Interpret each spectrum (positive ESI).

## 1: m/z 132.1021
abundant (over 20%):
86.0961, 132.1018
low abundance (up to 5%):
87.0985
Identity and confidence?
Likely formula C6H13NO2 ([M+H]+, ion C6H14NO2+). Likely class: Carboxylic acids and derivatives. tR 21 s.
Ranked candidates for C6H13NO2 [M+H]+: 10% 2-(propylamino)propanoic acid, CCCNC(C)C(=O)O | 9% Leucine, CC(C)CC(N)C(=O)O | 81% not listed

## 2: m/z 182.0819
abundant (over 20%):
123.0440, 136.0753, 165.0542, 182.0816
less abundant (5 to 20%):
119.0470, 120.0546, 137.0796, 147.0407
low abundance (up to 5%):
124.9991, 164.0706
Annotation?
Level 2: Tyrosine | C9H11NO3 | [M+H]+ | NC(Cc1ccc(O)cc1)C(=O)O. Belongs to Organic acids and derivatives > Carboxylic acids and derivatives. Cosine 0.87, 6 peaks. tR 26 s.

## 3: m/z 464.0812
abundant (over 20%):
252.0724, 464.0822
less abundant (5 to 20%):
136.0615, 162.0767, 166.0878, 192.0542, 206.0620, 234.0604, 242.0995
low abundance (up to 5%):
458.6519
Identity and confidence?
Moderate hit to 2-[[9-[(2S,3S,4R,5R)-3,4-dihydroxy-5-(phosphonooxymethyl)oxolan-2-yl]purin-6-yl]amino]butanedioic acid, O=C(O)CC(Nc1ncnc2c1ncn2C1OC(COP(=O)(O)O)C(O)C1O)C(=O)O; C14H18N5O11P as [M+H]+. The formula is firmer than the structure. Belongs to Nucleosides, nucleotides, and analogues > Purine nucleotides. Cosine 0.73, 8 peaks. tR 47 s.

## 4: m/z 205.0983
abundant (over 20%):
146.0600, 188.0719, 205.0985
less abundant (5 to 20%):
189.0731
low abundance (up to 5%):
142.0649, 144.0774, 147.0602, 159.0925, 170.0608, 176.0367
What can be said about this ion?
Tryptophan, C11H12N2O2, [M+H]+, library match (level 2). SMILES NC(Cc1c[nH]c2ccccc12)C(=O)O The spectrum does not separate it from O=C(O)CNCc1c[nH]c2ccccc12. Belongs to Indoles and derivatives. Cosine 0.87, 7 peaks. tR 118 s.

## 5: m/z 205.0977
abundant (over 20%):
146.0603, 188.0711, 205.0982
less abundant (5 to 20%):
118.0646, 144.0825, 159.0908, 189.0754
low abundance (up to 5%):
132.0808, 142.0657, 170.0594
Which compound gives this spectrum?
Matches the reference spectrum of Tryptophan. Formula C11H12N2O2, ion [M+H]+, structure NC(Cc1c[nH]c2ccccc12)C(=O)O. The spectrum does not separate it from O=C(O)CNCc1c[nH]c2ccccc12. Class: Organoheterocyclic compounds > Indoles and derivatives. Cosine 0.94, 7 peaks. tR 169 s.

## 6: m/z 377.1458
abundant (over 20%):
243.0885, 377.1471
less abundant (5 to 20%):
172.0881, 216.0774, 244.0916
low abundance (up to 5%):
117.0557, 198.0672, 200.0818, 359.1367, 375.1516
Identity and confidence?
Tentative: Riboflavin (C17H20N4O6, [M+H]+), Cc1cc2nc3c(=O)[nH]c(=O)nc-3n(CC(O)C(O)C(O)CO)c2cc1C, or a close isomer. Class: Organoheterocyclic compounds / Pteridines and derivatives. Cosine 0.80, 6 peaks. tR 228 s.

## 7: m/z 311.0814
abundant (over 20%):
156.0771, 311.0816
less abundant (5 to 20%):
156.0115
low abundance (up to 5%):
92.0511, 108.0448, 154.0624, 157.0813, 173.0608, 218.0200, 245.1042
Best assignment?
[M+H]+ of Sulfadimethoxine (C12H14N4O4S); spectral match. O(C)c1nc(NS(=O)(=O)c2ccc(N)cc2)cc(OC)n1 The spectrum does not separate it from Sulfadoxine (COc1ncnc(NS(=O)(=O)c2ccc(N)cc2)c1OC). Class: Benzenoids > Benzene and substituted derivatives. tR 295 s.

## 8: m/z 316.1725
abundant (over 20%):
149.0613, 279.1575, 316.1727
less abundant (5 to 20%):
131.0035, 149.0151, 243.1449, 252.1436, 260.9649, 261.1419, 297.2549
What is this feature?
No annotation. tR 377 s.

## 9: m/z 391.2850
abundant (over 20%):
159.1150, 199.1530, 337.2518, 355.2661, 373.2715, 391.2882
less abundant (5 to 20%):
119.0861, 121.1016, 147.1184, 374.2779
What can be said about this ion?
Composition C24H39O4+; not identified further. Likely class: Steroids and steroid derivatives. tR 379 s.

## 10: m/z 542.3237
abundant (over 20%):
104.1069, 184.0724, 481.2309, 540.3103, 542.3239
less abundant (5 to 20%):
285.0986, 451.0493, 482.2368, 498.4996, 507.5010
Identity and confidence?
Fragments are those of a lysophosphatidylcholine. Mass fits LPC 20:5, C28H48NO7P, as [M+H]+. The chain is known only by its carbons and double bonds. tR 461 s.

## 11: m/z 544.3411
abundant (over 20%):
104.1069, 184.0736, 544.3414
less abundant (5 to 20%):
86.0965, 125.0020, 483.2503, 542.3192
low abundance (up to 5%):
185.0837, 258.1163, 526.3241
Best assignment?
Lipid: LPC 20:4 (C28H50NO7P, [M+H]+). Double-bond position and branching are not determined. tR 484 s.

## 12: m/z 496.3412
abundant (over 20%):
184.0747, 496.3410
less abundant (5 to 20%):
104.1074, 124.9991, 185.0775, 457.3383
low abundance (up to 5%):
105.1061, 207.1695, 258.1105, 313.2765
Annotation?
Fragments are those of a lysophosphatidylcholine. Mass fits LPC 16:0, C24H50NO7P, as [M+H]+. The spectrum gives chain length, not branching or attachment site. tR 497 s.

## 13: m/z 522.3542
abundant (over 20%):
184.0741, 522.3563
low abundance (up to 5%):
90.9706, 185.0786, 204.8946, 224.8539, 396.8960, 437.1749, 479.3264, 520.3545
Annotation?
Composition C26H53NO7P+; not identified further. Likely class: Glycerophospholipids. tR 503 s.

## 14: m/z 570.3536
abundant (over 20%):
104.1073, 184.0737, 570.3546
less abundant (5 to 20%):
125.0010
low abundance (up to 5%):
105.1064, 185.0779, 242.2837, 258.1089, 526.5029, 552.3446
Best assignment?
LPC 22:5, C30H52NO7P, [M+H]+; lysophosphatidylcholine by its class-specific fragments. The chain is known only by its carbons and double bonds. tR 505 s.

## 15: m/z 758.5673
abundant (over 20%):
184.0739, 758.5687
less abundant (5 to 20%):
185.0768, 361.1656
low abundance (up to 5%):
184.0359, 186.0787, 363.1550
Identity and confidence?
[M+H]+ of PC 34:2, C42H80NO8P (rule-based lipid annotation). Sum composition; the individual chains are not resolved. tR 613 s.

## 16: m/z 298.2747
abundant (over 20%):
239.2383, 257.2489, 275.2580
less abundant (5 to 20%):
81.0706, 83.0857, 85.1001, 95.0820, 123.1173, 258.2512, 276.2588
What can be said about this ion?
Composition C18H36NO2+; not identified further. tR 642 s.

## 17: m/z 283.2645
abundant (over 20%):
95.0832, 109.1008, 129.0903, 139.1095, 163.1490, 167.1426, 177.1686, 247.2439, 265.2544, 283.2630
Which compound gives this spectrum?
Composition C18H35O2+; not identified further. tR 652 s.
Ranked candidates for C18H34O2 [M+H]+: 11% 5-tetradecyloxolan-2-one, CCCCCCCCCCCCCCC1CCC(=O)O1 | 4% 6-tridecyloxan-2-one, CCCCCCCCCCCCCC1CCCC(=O)O1 | 85% not listed

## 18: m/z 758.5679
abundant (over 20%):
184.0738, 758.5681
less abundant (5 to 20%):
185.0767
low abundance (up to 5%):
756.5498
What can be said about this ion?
[M+H]+ of PC 34:2, C42H80NO8P (rule-based lipid annotation). tR 684 s.

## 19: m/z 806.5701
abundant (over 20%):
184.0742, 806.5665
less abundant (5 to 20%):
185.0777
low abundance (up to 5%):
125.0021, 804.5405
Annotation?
PC 38:6, C46H80NO8P, [M+H]+; phosphatidylcholine by its class-specific fragments. Only the total of carbons and double bonds is known. tR 716 s.

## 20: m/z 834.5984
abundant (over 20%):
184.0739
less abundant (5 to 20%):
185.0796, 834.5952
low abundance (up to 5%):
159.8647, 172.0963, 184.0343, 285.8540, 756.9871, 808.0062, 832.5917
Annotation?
Fragments are those of a phosphatidylcholine. Mass fits PC 40:6, C48H84NO8P, as [M+H]+. tR 742 s.

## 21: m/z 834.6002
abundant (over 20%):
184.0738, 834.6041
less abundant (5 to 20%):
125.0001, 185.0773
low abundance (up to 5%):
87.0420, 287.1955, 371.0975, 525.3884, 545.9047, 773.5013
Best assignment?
phosphatidylcholine; PC 40:6; C48H84NO8P; [M+H]+. tR 789 s.

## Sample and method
Source: Mus musculus
Mass spectrometer: Bruker impact HD (Q-TOF)
Preparation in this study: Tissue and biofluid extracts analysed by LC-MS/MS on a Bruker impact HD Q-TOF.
Treatment: poly(I:C) (maternal immune stimulation)
Time: embryonic day 17.5
Material: maternal liver
Project: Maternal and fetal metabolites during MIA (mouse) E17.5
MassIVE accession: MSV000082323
